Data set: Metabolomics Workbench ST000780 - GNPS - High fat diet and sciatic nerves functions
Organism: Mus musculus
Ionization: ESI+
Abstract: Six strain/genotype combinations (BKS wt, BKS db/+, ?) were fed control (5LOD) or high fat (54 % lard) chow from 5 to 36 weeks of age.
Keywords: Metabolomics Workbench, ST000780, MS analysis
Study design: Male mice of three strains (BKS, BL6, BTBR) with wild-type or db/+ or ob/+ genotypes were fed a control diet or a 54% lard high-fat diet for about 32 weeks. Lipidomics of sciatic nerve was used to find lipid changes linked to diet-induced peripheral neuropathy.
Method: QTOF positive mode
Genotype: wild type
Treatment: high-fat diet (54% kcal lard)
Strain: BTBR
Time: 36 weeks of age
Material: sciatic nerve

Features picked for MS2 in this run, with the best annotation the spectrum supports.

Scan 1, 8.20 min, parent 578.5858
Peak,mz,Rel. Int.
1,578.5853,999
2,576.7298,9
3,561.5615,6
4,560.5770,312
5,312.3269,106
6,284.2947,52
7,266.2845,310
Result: The ion is C38H76NO2+.
Peak formulas, by exact mass: 266.2845 = C18H36N+; 284.2947 = C18H38NO+; 312.3269 = C20H42NO+; 560.5770 = C38H74NO+ (H2O lost); 578.5853 = C38H76NO2+ precursor

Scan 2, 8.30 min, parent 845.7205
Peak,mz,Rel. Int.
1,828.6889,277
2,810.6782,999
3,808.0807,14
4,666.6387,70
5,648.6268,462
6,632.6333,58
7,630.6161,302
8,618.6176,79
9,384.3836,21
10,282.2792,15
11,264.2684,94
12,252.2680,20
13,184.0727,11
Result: Likely formula C48H93NO9 ([M+NH4]+, ion C48H97N2O9+). Class: Sphingolipids.
Peak formulas, by exact mass: 264.2684 = C18H34N+; 618.6176 = C41H80NO2+; 632.6333 = C42H82NO2+; 648.6268 = C42H82NO3+ (C6H15NO6 lost); 666.6387 = C42H84NO4+ (C6H13NO5 lost); 810.6782 = C48H92NO8+ (H2O + NH3 lost); 828.6889 = C48H94NO9+ (NH3 lost)

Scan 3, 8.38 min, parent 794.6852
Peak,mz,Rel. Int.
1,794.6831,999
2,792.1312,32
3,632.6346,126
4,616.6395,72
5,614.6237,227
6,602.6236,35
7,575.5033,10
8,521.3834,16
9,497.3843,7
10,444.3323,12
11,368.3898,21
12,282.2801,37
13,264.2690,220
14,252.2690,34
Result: Likely formula C48H93NO8 ([M+H-H2O]+, ion C48H92NO7+). Class: Sphingolipids.
Peak formulas, by exact mass: 252.2690 = C17H34N+; 264.2690 = C18H34N+; 282.2801 = C18H36NO+; 368.3898 = C24H50NO+; 444.3323 = C24H46NO6+; 575.5033 = C37H67O4+; 602.6236 = C41H80NO+ (C7H12O6 lost); 614.6237 = C42H80NO+ (C6H12O6 lost); 616.6395 = C42H82NO+ (C6H10O6 lost); 632.6346 = C42H82NO2+ (C6H10O5 lost); 794.6831 = C48H92NO7+ precursor

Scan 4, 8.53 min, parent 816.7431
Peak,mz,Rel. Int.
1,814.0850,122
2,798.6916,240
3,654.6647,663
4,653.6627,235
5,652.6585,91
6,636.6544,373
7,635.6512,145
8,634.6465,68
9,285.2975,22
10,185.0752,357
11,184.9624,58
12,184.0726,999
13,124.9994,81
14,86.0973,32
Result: Unassigned.

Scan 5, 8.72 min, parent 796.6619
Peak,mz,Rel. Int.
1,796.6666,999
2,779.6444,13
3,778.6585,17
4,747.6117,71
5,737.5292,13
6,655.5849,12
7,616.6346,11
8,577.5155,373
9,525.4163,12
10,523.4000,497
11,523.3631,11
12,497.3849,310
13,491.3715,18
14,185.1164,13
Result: Likely formula C47H86O8 ([M+NH4]+, ion C47H90NO8+). Class: Glycerolipids.
Peak formulas, by exact mass: 497.3849 = C29H53O6+; 523.4000 = C31H55O6+; 747.6117 = C46H83O7+ (CH7NO lost); 796.6666 = C47H90NO8+ precursor
Chance of each structure for C47H86O8 [M+NH4]+: CCCCCCCCC=CCCCCCCCC(=O)OCC(COC(=O)CCCCCCCCCCCCCCC)OC(=O)CCCCCCCC(=O)OC (in silico), p=10%; CCCCCCCCC=CCCCCCCCC(=O)OC(COC(=O)CCCCCCCCCCCCCCC)COC(=O)CCCCCCCC(=O)OC (in silico), p=8%; something else, p=82%

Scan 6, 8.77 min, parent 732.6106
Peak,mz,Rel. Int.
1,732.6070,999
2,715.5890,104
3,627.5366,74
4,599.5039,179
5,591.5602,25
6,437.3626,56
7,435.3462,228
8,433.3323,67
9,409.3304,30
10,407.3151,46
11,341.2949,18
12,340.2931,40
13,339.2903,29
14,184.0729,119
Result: Lipid: TG 42:4 (C45H78O6, [M+NH4]+).
Peak formulas, by exact mass: 339.2903 = C21H39O3+; 407.3151 = C25H43O4+; 409.3304 = C25H45O4+; 433.3323 = C27H45O4+; 435.3462 = C27H47O4+; 437.3626 = C27H49O4+; 599.5039 = C39H67O4+ (C6H15NO2 lost); 627.5366 = C41H71O4+ (C4H11NO2 lost); 715.5890 = C45H79O6+ (NH3 lost); 732.6070 = C45H82NO6+ precursor

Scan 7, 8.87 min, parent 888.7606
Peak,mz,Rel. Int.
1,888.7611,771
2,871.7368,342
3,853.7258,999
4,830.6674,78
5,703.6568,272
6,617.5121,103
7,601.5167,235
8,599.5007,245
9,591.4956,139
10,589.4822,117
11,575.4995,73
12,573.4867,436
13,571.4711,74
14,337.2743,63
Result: Likely formula C55H98O7 ([M+NH4]+, ion C55H102NO7+). Class: Glycerolipids.
Peak formulas, by exact mass: 337.2743 = C21H37O3+; 571.4711 = C37H63O4+; 573.4867 = C37H65O4+; 589.4822 = C37H65O5+; 591.4956 = C37H67O5+; 599.5007 = C39H67O4+; 601.5167 = C39H69O4+; 617.5121 = C39H69O5+; 703.6568 = C46H87O4+ (C9H15NO3 lost); 853.7258 = C55H97O6+ (H2O + NH3 lost); 871.7368 = C55H99O7+ (NH3 lost); 888.7611 = C55H102NO7+ precursor

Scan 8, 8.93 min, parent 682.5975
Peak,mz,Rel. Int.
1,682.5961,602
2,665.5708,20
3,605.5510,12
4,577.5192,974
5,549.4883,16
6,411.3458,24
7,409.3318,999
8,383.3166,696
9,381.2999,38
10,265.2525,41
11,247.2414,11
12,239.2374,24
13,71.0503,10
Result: Likely formula C41H76O6 ([M+NH4]+, ion C41H80NO6+). Class: Glycerolipids.
Peak formulas, by exact mass: 265.2525 = C18H33O+; 383.3166 = C23H43O4+; 409.3318 = C25H45O4+; 577.5192 = C37H69O4+ (C4H11NO2 lost); 682.5961 = C41H80NO6+ precursor

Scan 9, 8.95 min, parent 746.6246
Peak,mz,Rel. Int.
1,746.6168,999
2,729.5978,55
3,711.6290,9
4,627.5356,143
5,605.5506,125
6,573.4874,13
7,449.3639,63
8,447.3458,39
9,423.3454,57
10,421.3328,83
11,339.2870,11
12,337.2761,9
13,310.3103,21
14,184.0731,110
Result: Lipid: TG 43:4 (C46H80O6, [M+NH4]+).
Peak formulas, by exact mass: 310.3103 = C20H40NO+; 337.2761 = C21H37O3+; 421.3328 = C26H45O4+; 423.3454 = C26H47O4+; 447.3458 = C28H47O4+; 449.3639 = C28H49O4+; 573.4874 = C37H65O4+ (C9H19NO2 lost); 605.5506 = C39H73O4+ (C7H11NO2 lost); 627.5356 = C41H71O4+ (C5H13NO2 lost)

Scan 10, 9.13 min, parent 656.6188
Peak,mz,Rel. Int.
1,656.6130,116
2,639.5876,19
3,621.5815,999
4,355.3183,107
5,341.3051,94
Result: Ion formula probably C40H82NO5+.
Peak formulas, by exact mass: 341.3051 = C21H41O3+; 621.5815 = C40H77O4+ (H2O + NH3 lost); 656.6130 = C40H82NO5+ precursor

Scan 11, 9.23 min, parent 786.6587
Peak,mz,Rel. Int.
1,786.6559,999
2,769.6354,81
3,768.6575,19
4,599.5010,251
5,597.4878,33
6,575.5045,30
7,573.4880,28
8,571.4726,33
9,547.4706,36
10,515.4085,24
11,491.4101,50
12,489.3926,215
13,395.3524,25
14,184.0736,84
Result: [M+NH4]+ of TG 46:5, C49H84O6 (rule-based lipid annotation).
Peak formulas, by exact mass: 395.3524 = C25H47O3+; 489.3926 = C31H53O4+; 491.4101 = C31H55O4+; 515.4085 = C33H55O4+; 547.4706 = C35H63O4+; 571.4726 = C37H63O4+; 573.4880 = C37H65O4+; 575.5045 = C37H67O4+; 597.4878 = C39H65O4+ (C10H23NO2 lost); 599.5010 = C39H67O4+ (C10H21NO2 lost); 769.6354 = C49H85O6+ (NH3 lost); 786.6559 = C49H88NO6+ precursor

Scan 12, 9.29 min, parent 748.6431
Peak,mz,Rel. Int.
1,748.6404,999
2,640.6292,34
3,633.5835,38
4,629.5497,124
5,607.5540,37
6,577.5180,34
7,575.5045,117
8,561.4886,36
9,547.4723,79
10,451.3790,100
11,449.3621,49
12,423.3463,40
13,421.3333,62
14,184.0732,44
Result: The ion is best explained as C46H86NO6+.
Peak formulas, by exact mass: 184.0732 = C9H12O4+•; 421.3333 = C26H45O4+; 423.3463 = C26H47O4+; 449.3621 = C28H49O4+; 451.3790 = C28H51O4+; 547.4723 = C35H63O4+; 561.4886 = C36H65O4+ (C10H21NO2 lost); 575.5045 = C37H67O4+ (C9H19NO2 lost); 577.5180 = C37H69O4+ (C9H17NO2 lost); 629.5497 = C41H73O4+ (C5H13NO2 lost); 633.5835 = C41H77O4+ (C5H9NO2 lost); 640.6292 = C40H82NO4+ (C6H4O2 lost); 748.6404 = C46H86NO6+ precursor

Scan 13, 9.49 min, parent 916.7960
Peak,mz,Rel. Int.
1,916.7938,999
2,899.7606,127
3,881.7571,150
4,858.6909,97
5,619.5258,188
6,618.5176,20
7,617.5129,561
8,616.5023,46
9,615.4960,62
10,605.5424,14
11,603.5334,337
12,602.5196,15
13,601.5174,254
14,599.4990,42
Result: The ion is C57H106NO7+. Class: Glycerolipids.
Peak formulas, by exact mass: 601.5174 = C39H69O4+; 603.5334 = C39H71O4+; 615.4960 = C39H67O5+; 617.5129 = C39H69O5+; 881.7571 = C57H101O6+ (H2O + NH3 lost); 916.7938 = C57H106NO7+ precursor

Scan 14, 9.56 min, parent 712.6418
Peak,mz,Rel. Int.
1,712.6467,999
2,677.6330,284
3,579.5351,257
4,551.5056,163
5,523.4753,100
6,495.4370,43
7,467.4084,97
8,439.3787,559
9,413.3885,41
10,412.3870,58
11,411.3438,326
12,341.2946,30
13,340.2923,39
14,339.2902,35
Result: The ion is C43H86NO6+. Class: Glycerolipids.
Peak formulas, by exact mass: 339.2902 = C21H39O3+; 439.3787 = C27H51O4+; 467.4084 = C29H55O4+; 523.4753 = C33H63O4+ (C10H23NO2 lost); 551.5056 = C35H67O4+ (C8H19NO2 lost); 579.5351 = C37H71O4+ (C6H15NO2 lost); 712.6467 = C43H86NO6+ precursor

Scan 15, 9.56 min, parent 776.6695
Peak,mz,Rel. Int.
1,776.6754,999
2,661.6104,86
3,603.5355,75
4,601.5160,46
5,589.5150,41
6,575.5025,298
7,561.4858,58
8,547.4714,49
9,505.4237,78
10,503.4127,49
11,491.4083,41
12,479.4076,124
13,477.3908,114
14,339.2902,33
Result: Likely formula C48H86O6 ([M+NH4]+, ion C48H90NO6+). Class: Glycerolipids.
Peak formulas, by exact mass: 339.2902 = C21H39O3+; 479.4076 = C30H55O4+; 491.4083 = C31H55O4+; 503.4127 = C32H55O4+; 505.4237 = C32H57O4+; 547.4714 = C35H63O4+; 561.4858 = C36H65O4+; 575.5025 = C37H67O4+; 601.5160 = C39H69O4+ (C9H21NO2 lost); 603.5355 = C39H71O4+ (C9H19NO2 lost); 661.6104 = C43H81O4+ (C5H9NO2 lost); 776.6754 = C48H90NO6+ precursor

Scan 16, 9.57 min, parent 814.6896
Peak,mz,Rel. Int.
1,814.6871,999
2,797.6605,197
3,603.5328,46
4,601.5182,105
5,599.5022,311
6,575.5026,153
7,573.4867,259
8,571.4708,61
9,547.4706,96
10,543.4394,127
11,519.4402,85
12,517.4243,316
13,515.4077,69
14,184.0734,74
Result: triacylglycerol; TG 48:5; C51H88O6; [M+NH4]+.
Peak formulas, by exact mass: 515.4077 = C33H55O4+; 517.4243 = C33H57O4+; 519.4402 = C33H59O4+; 543.4394 = C35H59O4+; 547.4706 = C35H63O4+; 571.4708 = C37H63O4+; 573.4867 = C37H65O4+; 575.5026 = C37H67O4+; 599.5022 = C39H67O4+; 601.5182 = C39H69O4+; 603.5328 = C39H71O4+; 814.6871 = C51H92NO6+ precursor

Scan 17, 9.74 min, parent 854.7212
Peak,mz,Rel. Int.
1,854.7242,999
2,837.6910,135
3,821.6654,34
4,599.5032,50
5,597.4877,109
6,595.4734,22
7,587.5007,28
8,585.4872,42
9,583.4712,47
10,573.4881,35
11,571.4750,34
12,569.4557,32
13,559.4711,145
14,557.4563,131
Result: The ion is C54H96NO6+. Class: Glycerolipids.
Peak formulas, by exact mass: 557.4563 = C36H61O4+; 559.4711 = C36H63O4+; 569.4557 = C37H61O4+; 571.4750 = C37H63O4+; 573.4881 = C37H65O4+; 583.4712 = C38H63O4+; 585.4872 = C38H65O4+; 587.5007 = C38H67O4+; 595.4734 = C39H63O4+; 597.4877 = C39H65O4+; 599.5032 = C39H67O4+; 854.7242 = C54H96NO6+ precursor

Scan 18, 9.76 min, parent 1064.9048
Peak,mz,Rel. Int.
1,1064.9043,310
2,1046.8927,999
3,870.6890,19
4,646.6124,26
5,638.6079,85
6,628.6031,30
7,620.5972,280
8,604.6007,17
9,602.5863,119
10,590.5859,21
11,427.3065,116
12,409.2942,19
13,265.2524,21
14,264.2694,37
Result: Likely formula C64H121NO10 ([M+H]+, ion C64H122NO10+). Class: Sphingolipids.
Peak formulas, by exact mass: 427.3065 = C24H43O6+; 602.5863 = C40H76NO2+; 620.5972 = C40H78NO3+; 638.6079 = C40H80NO4+; 1046.8927 = C64H120NO9+ (H2O lost); 1064.9043 = C64H122NO10+ precursor
Chance of each structure for C64H121NO10 [M+H]+: CCCCCCC=CCCCCCCCCCC(=O)OC1C(OCC(NC(=O)C(O)CCCCCCCCCCCCCCCCCCCC)C(O)C=CCCCCCCCCCCCCC)OC(CO)C(O)C1O, p=29%; something else, p=71%

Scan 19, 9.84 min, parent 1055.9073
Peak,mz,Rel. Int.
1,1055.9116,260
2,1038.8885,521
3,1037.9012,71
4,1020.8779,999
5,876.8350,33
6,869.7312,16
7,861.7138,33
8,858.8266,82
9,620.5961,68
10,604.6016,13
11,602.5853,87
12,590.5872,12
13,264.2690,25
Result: Likely formula C62H119NO10 ([M+NH4]+, ion C62H123N2O10+).
Peak formulas, by exact mass: 602.5853 = C40H76NO2+; 620.5961 = C40H78NO3+; 858.8266 = C56H108NO4+ (C6H15NO6 lost); 1020.8779 = C62H118NO9+ (H2O + NH3 lost); 1037.9012 = C62H121N2O9+ (H2O lost); 1038.8885 = C62H120NO10+ (NH3 lost); 1055.9116 = C62H123N2O10+ precursor
Chance of each structure for C62H119NO10 [M+NH4]+: CCCCCCCCCCCCCC=CC(O)C(COC1OC(CO)C(O)C(O)C1OC(=O)CCCCCCCCCCCCCCC)NC(=O)C(O)CCCCCCCCCCCCCCCCCCCC, p=22%; CCCCCCCCCCCCCC=CC(O)C(COC1OC(CO)C(O)C(O)C1O)NC(=O)CCCCCCCCCCCCCCCCCCCCCOC(=O)CCCCCCCCCCCCCCC (in silico), p=15%; CCCCCCCCCC=CC(O)C(COC1OC(CO)C(O)C(O)C1O)NC(=O)CCCCCCCCCCCCCCCCCCCCCCCCCOC(=O)CCCCCCCCCCCCCCC, p=4%; something else, p=59%

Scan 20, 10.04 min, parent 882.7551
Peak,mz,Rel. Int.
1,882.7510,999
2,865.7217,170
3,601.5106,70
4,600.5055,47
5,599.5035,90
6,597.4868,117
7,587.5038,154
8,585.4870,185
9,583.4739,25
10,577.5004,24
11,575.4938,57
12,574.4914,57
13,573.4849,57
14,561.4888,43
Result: The ion is C56H100NO6+. Class: Glycerolipids.
Peak formulas, by exact mass: 561.4888 = C36H65O4+; 573.4849 = C37H65O4+; 575.4938 = C36H65NO4+•; 577.5004 = C40H65O2+; 583.4739 = C38H63O4+; 585.4870 = C38H65O4+; 587.5038 = C38H67O4+; 597.4868 = C39H65O4+; 599.5035 = C39H67O4+; 601.5106 = C38H67NO4+•; 882.7510 = C56H100NO6+ precursor

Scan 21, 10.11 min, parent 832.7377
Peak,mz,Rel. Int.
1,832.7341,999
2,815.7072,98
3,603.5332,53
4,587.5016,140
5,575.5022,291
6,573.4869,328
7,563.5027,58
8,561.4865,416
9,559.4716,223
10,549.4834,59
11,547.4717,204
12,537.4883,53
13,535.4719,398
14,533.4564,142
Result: The ion is C52H98NO6+. Class: Glycerolipids.
Peak formulas, by exact mass: 533.4564 = C34H61O4+; 535.4719 = C34H63O4+; 537.4883 = C34H65O4+; 547.4717 = C35H63O4+; 559.4716 = C36H63O4+; 561.4865 = C36H65O4+; 563.5027 = C36H67O4+; 573.4869 = C37H65O4+; 575.5022 = C37H67O4+; 587.5016 = C38H67O4+; 603.5332 = C39H71O4+; 832.7341 = C52H98NO6+ precursor

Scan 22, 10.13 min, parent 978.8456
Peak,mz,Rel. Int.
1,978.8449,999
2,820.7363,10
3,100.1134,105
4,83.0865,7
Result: The ion is C63H112NO6+.
Peak formulas, by exact mass: 83.0865 = C6H11+; 820.7363 = C51H98NO6+ (C12H14 lost); 978.8449 = C63H112NO6+ precursor

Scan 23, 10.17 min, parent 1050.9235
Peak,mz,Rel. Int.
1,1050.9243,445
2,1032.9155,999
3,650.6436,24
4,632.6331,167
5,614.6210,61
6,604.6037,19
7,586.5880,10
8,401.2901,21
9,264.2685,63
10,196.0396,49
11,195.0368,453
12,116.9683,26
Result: Likely formula C64H123NO9 ([M+H]+, ion C64H124NO9+).
Peak formulas, by exact mass: 264.2685 = C18H34N+; 614.6210 = C42H80NO+; 632.6331 = C42H82NO2+; 1032.9155 = C64H122NO8+ (H2O lost); 1050.9243 = C64H124NO9+ precursor
Chance of each structure for C64H123NO9 [M+H]+: CCCCCCCCCCCCCC=CC(O)C(COC1OC(CO)C(O)C(O)C1OC(=O)CCCCCCCCCCCCCCC)NC(=O)CCCCCCCCCCCCCCCCCCCCCCC (in silico), p=17%; CCCCCCCCCCCCCC=CC(O)C(COC1OC(COC(=O)CCCCCCCCCCCCCCC)C(O)C(O)C1O)NC(=O)CCCCCCCCCCCCCCCCCCCCCCC (in silico), p=6%; something else, p=77%

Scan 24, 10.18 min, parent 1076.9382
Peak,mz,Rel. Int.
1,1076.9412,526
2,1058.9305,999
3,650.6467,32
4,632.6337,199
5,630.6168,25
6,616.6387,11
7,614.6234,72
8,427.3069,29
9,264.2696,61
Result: [M+H]+ of HexCer 60:3;O3, C66H125NO9.
Peak formulas, by exact mass: 264.2696 = C18H34N+; 614.6234 = C42H80NO+; 632.6337 = C42H82NO2+; 1058.9305 = C66H124NO8+ (H2O lost); 1076.9412 = C66H126NO9+ precursor

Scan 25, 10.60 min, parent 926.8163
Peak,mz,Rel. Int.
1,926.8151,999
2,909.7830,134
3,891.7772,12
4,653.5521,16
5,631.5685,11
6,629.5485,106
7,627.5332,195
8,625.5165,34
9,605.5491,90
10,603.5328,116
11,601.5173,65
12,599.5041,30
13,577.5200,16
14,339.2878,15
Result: The ion is C59H108NO6+. Class: Glycerolipids.
Peak formulas, by exact mass: 339.2878 = C21H39O3+; 577.5200 = C37H69O4+; 599.5041 = C39H67O4+; 601.5173 = C39H69O4+; 603.5328 = C39H71O4+; 605.5491 = C39H73O4+; 625.5165 = C41H69O4+; 627.5332 = C41H71O4+; 629.5485 = C41H73O4+; 631.5685 = C41H75O4+; 653.5521 = C43H73O4+; 891.7772 = C59H103O5+ (H2O + NH3 lost); 926.8151 = C59H108NO6+ precursor

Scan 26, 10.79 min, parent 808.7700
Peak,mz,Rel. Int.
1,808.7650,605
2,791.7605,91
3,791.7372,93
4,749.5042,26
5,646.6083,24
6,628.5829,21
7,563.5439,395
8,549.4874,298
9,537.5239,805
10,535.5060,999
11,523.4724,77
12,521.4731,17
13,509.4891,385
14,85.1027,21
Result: Lipid TG O-48:1 (C51H98O5, [M+NH4]+), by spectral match. Class: ether triacylglycerol.
Peak formulas, by exact mass: 523.4724 = C33H63O4+; 535.5060 = C35H67O3+; 537.5239 = C35H69O3+; 563.5439 = C37H71O3+

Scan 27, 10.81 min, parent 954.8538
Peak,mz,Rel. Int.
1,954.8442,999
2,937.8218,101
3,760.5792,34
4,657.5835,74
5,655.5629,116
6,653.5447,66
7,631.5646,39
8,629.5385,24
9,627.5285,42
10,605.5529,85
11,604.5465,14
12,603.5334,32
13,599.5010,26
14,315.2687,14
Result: The ion is C61H112NO6+. Class: Glycerolipids.
Peak formulas, by exact mass: 315.2687 = C22H35O+; 599.5010 = C39H67O4+; 603.5334 = C39H71O4+; 604.5465 = C39H72O4+•; 605.5529 = C39H73O4+; 629.5385 = C40H71NO4+•; 631.5646 = C41H75O4+; 655.5629 = C43H75O4+; 657.5835 = C43H77O4+; 937.8218 = C61H109O6+ (NH3 lost); 954.8442 = C61H112NO6+ precursor

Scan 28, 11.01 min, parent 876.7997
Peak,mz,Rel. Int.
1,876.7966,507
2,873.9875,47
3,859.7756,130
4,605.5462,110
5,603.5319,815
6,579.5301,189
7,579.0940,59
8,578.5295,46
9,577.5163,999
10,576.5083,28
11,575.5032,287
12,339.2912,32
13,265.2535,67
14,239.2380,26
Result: Lipid: TG 52:2 (C55H102O6, [M+NH4]+).
Peak formulas, by exact mass: 265.2535 = C18H33O+; 575.5032 = C37H67O4+; 577.5163 = C37H69O4+; 603.5319 = C39H71O4+; 859.7756 = C55H103O6+ (NH3 lost); 876.7966 = C55H106NO6+ precursor

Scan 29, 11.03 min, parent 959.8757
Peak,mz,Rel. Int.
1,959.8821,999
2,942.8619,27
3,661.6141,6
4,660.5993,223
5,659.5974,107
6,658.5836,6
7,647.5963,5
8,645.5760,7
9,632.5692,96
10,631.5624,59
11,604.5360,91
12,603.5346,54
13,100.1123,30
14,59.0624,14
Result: The ion is C60H115N2O6+. Another ion of the same compound would help confirm this.
Peak formulas, by exact mass: 100.1123 = C6H14N+; 959.8821 = C60H115N2O6+ precursor

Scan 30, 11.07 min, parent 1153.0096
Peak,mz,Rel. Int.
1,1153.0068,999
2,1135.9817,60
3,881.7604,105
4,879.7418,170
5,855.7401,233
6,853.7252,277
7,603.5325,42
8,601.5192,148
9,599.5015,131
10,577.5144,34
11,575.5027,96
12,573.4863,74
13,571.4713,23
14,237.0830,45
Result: Likely formula C73H130O8 ([M+NH4]+, ion C73H134NO8+). Class: Glycerolipids.
Peak formulas, by exact mass: 853.7252 = C55H97O6+; 855.7401 = C55H99O6+; 879.7418 = C57H99O6+; 881.7604 = C57H101O6+; 1135.9817 = C73H131O8+ (NH3 lost); 1153.0068 = C73H134NO8+ precursor

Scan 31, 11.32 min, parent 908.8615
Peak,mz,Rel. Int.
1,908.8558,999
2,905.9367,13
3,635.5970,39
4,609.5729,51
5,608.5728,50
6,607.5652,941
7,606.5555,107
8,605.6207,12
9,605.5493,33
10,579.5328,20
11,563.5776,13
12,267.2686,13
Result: Lipid: TG 54:0 (C57H110O6, [M+NH4]+). Only the total of carbons and double bonds is known.
Peak formulas, by exact mass: 607.5652 = C39H75O4+; 635.5970 = C41H79O4+; 908.8558 = C57H114NO6+ precursor

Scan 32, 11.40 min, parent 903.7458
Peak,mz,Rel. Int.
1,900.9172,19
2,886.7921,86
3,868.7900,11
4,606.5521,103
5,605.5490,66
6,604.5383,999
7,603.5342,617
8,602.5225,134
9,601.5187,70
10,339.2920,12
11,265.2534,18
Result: Ion formula probably C57H100NaO6+.

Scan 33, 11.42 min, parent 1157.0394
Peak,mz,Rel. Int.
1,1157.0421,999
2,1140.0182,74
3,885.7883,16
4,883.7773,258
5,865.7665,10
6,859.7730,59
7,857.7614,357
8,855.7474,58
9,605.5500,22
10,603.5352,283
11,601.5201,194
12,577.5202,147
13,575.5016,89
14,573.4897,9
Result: Likely formula C73H134O8 ([M+NH4]+, ion C73H138NO8+). Class: Glycerolipids.
Peak formulas, by exact mass: 855.7474 = C55H99O6+; 857.7614 = C55H101O6+; 859.7730 = C55H103O6+; 883.7773 = C57H103O6+; 885.7883 = C57H105O6+; 1140.0182 = C73H135O8+ (NH3 lost); 1157.0421 = C73H138NO8+ precursor
Chance of each structure for C73H134O8 [M+NH4]+: CCCCCC=CCC=CCCCCCCCC(=O)OC(COC(=O)CCCCCCCC=CCCCCCCCC)COC(=O)CCCCCC(CCCCCCCCCCC)OC(=O)CCCCCCCCCCCCCCC (in silico), p=6%; CCCCCC=CCC=CCCCCCCCC(=O)OC(COC(=O)CCCCCCCC=CCCCCCCCC)COC(=O)CCCCCCCC(CCCCCCCCC)OC(=O)CCCCCCCCCCCCCCC (in silico), p=5%; CCCCCC=CCC=CCCCCCCCC(=O)OC(COC(=O)CCCCCCCC=CCCCCCCCC)COC(=O)CCCC(CCCCCCCCCCCCC)OC(=O)CCCCCCCCCCCCCCC (in silico), p=3%; something else, p=86%
